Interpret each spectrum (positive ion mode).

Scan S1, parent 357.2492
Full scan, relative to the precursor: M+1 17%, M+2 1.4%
	70.0650 5117 [C4H8N+]
	71.0683 1426
	72.0807 4299 [C4H10N+]
	84.0807 10000 [C5H10N+]
	86.0963 6597 [C5H12N+]
	129.1021 4124 [C6H13N2O+]
	130.0862 2145 [C6H12NO2+]
	147.1128 1819 [C6H15N2O2+]
	183.1489 844 [C10H19N2O+]
	185.1662 1401
What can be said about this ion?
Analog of isoleucylisoleucyllysine (CCC(C)C(N)C(=O)NC(C(=O)NC(CCCCN)C(=O)O)C(C)CC); mass difference -16.0313, -CH4. Ion C17H33N4O4+, neutral C17H32N4O4. Treat the relationship as a lead only. Observed at 10.1 min. CE 50.

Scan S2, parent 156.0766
	82.0524 428
	83.0603 1589 [C4H7N2+ loss of C2H3NO2]
	93.0446 831 [C5H5N2+ loss of CH5NO2]
	95.0602 730 [C5H7N2+ loss of CH3NO2]
	110.0712 10000 [C5H8N3+ histidine immonium]
	156.0768 729 [precursor]
What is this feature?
[M+H]+ of histidine (C6H9N3O2); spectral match. NC(Cc1cnc[nH]1)C(=O)O. Observed at 10.1 min. CE 50.

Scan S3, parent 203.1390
	70.0651 10000 [C4H8N+]
	86.0600 412 [C4H8NO+]
	86.0963 262
What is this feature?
Ion formula C9H19N2O3+; adduct and structure open. Observed at 10.1 min. CE 50.

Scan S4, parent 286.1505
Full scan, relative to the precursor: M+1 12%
	60.0557 953
	70.0650 10000 [C4H8N+]
	72.0809 906 [C4H10N+]
	84.0444 6675 [C4H6NO+]
	112.0872 1519 [C5H10N3+]
	115.0865 1305 [C5H11N2O+]
	116.0707 3713 [C5H10NO2+]
	154.0616 1131 [C6H8N3O2+]
	227.1028 2129 [C10H15N2O4+ loss of CH5N3]
	286.1505 4255 [precursor]
Identity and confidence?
Ion C11H20N5O4+, likely [M+H]+ of C11H19N5O4; structure open. Observed at 10.1 min. CE 50.
Candidates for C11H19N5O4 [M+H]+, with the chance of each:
NC(N)=NCCCC(NC(=O)C1CCC(=O)N1)C(=O)O, p=0.17
something else, p=0.83

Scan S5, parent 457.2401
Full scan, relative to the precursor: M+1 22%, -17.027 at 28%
	60.0445 1002 [C2H6NO+]
	69.0697 740 [C5H9+]
	70.0648 1488 [C4H8N+]
	86.0964 4697 [C5H12N+]
	95.0602 906 [C5H7N2+]
	110.0712 10000 [C5H8N3+]
	156.0768 7383 [C6H10N3O2+]
	173.1289 4199 [C8H17N2O2+]
	239.1149 1418 [C12H17NO4+•]
	257.1248 2107 [C10H17N4O4+]
What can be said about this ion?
Ion C19H33N6O7+, likely [M+H]+ of C19H32N6O7; structure open. Observed at 10.1 min. CE 50.
Candidates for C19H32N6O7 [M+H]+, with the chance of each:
CC(C)CC(NC(=O)C(N)CO)C(=O)NC(C(=O)NC(Cc1cnc[nH]1)C(=O)O)C(C)O (in silico), p=0.07
CCC(C)C(NC(=O)C(N)CO)C(=O)NC(C(=O)NC(Cc1cnc[nH]1)C(=O)O)C(C)O (in silico), p=0.06
something else, p=0.87

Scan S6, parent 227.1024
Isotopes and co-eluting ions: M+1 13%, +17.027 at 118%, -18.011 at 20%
	56.0495 372 [C3H6N+]
	58.0651 530
	68.0495 567
	70.0650 10000 [C4H8N+ pyrrolinium (proline/pyrrolidine immonium)]
	82.0652 499
	84.0443 9170 [C4H6NO+]
	86.0965 685
	116.0705 6904 [C5H10NO2+]
	181.0978 566 [C9H13N2O2+ loss of CH2O2]
	181.1327 424
What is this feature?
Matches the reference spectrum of PyroGlu-Pro. Formula C10H14N2O4, ion [M+H]+, structure O=C1CCC(C(=O)N2CCCC2C(=O)O)N1. May be an in-source fragment of S4. Observed at 10.1 min. CE 50.

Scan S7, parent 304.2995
	58.0650 4338 [C3H8N+]
	72.0809 1141 [C4H10N+]
	84.0445 919
	84.0808 789 [C5H10N+]
	91.0542 10000 [C7H7+]
	192.8280 363
	212.2377 1633 [C14H30N+ loss of C7H8]
	304.2994 3044 [precursor]
Which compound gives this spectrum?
Ion formula C21H38N+; adduct and structure open. Likely class: Benzene and substituted derivatives. Observed at 10.1 min. CE 50.

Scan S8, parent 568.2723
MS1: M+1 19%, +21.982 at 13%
	70.0650 10000 [C4H8N+]
	86.0599 853 [C4H8NO+]
	127.0865 3779 [C6H11N2O+]
	155.0817 1404 [C7H11N2O2+]
	169.0970 220
	171.0764 340
	244.1301 754 [C11H14N7+]
	268.1295 453
	414.1963 437
	511.2506 389
Best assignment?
Ion C24H38N7O9+, likely [M+H]+ of C24H37N7O9; structure open. Likely class: Polypeptides. Observed at 10.1 min. CE 50.
Candidates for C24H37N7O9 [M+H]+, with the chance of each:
CC(NC(=O)C1CCCN1C(=O)CNC(=O)C1CC(O)CN1C(=O)C1CCCN1C(=O)CN)C(=O)NCC(=O)O (in silico), p=0.18
something else, p=0.82

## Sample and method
Sample origin: Escherichia coli
Instrument: Thermo Orbitrap Exploris 240
Strain: clinical isolate
Time: 2 h
Dose: 4x MIC
Material: culture supernatant
Title: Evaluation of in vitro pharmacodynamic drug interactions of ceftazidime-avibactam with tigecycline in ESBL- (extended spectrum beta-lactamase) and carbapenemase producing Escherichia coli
